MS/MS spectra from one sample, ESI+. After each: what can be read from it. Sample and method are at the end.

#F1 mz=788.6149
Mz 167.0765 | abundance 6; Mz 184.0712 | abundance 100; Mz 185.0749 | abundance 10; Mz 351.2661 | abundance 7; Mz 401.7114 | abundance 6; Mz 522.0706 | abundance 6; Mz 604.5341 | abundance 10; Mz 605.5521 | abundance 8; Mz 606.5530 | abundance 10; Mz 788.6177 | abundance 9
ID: [M+H]+ of PC 36:1, C44H86NO8P (rule-based lipid annotation). Retention 10.8 min.
Annotated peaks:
788.6177 C44H87NO8P+ (precursor)
606.5530 C35H77NO4P+
184.0712 C5H15NO4P+

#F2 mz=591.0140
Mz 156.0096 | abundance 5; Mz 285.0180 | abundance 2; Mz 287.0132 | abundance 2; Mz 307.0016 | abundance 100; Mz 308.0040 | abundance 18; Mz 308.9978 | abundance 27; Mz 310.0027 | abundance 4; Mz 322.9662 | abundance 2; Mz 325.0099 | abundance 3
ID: Ion formula C20H18Cl2N8NaO4S2+; adduct and structure open. (p = 0.97). Retention 3.6 min.

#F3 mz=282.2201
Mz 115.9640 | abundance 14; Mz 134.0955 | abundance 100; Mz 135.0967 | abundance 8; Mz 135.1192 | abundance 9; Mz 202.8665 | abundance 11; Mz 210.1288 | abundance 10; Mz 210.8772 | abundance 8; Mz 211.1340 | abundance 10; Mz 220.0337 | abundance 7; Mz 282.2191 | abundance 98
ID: C20H28N+; most likely C20H27N as [M+H]+. No structure assigned. (p = 0.91). Retention 11.4 min.
Candidates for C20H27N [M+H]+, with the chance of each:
DBDPA, CC(C)(C)c1ccc(Nc2ccc(C(C)(C)C)cc2)cc1, p=31%
N-phenyl-4-(2,4,4-trimethylpentan-2-yl)aniline, CC(C)(C)CC(C)(C)c1ccc(Nc2ccccc2)cc1, p=20%
none of these, p=49%
Annotated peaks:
282.2191 C20H28N+ (precursor)
210.1288 C15H16N+ (loss of C5H12)
134.0955 C9H12N+

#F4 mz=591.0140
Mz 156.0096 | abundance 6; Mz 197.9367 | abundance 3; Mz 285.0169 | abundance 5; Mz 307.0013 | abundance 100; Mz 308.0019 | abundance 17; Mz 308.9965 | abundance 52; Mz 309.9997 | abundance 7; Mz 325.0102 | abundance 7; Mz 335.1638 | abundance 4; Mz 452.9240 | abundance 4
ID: Ion formula C20H18Cl2N8NaO4S2+; adduct and structure open. Class: Benzene and substituted derivatives. (p = 0.97). Retention 3.4 min.

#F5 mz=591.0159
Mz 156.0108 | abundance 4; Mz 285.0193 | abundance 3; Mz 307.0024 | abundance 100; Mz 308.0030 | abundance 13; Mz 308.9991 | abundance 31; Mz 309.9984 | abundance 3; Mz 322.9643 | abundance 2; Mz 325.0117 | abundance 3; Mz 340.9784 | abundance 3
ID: Ion formula C20H18Cl2N8NaO4S2+; adduct and structure open. (p = 0.97). Retention 3.6 min.

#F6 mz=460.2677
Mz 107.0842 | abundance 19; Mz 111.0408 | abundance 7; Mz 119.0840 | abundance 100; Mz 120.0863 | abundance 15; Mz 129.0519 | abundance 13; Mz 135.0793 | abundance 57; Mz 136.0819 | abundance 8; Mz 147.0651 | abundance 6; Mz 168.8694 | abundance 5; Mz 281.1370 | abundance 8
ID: Ion formula C26H38NO6+; adduct and structure open. (p = 0.97). Retention 7.8 min.
Annotated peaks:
281.1370 C15H21O5+
147.0651 C6H11O4+
135.0793 C9H11O+
119.0840 C9H11+
107.0842 C8H11+

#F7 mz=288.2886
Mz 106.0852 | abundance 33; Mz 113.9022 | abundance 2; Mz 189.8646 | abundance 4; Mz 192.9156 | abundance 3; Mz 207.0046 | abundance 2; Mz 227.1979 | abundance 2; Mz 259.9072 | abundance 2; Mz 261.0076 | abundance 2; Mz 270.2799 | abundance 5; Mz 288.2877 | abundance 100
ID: Ion formula C17H38NO2+; adduct and structure open. (p = 0.97). Retention 7.3 min.
Candidates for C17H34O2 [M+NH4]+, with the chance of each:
Methyl hexadecanoate, CCCCCCCCCCCCCCCC(=O)OC, p=30%
FA 17:0, CCCCCCCCCCCCCCCCC(=O)O, p=7%
none of these, p=63%
Annotated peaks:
288.2877 C17H38NO2+ (precursor)
270.2799 C17H36NO+ (loss of H2O)
106.0852 C4H12NO2+

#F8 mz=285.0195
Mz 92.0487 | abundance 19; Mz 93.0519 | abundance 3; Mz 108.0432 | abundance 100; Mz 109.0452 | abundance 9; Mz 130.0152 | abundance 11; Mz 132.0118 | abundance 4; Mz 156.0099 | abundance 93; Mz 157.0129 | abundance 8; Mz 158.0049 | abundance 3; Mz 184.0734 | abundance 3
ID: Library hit: Sulfachloropyridazine; C10H9ClN4O2S; [M+H]+; Nc1ccc(S(=O)(=O)Nc2ccc(Cl)nn2)cc1. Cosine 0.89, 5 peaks. Retention 3.4 min.
Annotated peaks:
130.0152 C4H5ClN3+ (piece *Nc1ccc(Cl)nn1)
108.0432 C6H6NO+
92.0487 C6H6N+ (piece *c1ccc(N)cc1)

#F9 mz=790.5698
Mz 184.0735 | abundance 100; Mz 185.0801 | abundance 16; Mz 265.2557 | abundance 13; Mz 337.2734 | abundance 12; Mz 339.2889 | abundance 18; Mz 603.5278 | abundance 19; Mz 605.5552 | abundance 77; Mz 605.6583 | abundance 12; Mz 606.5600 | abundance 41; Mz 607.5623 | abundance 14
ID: [M+H]+ of PC O-38:7, C46H80NO7P (rule-based lipid annotation). Retention 13.5 min.
Annotated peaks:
339.2889 C21H39O3+
337.2734 C21H37O3+
185.0801 C9H13O4+
184.0735 C5H15NO4P+

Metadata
Organism or sample type: Homo sapiens
MS platform: maXis
Sample metadata: material: gastrointestinal mucosal biopsy or stool; method: aqueous extract, maXis
Project: Human dataset
Accession: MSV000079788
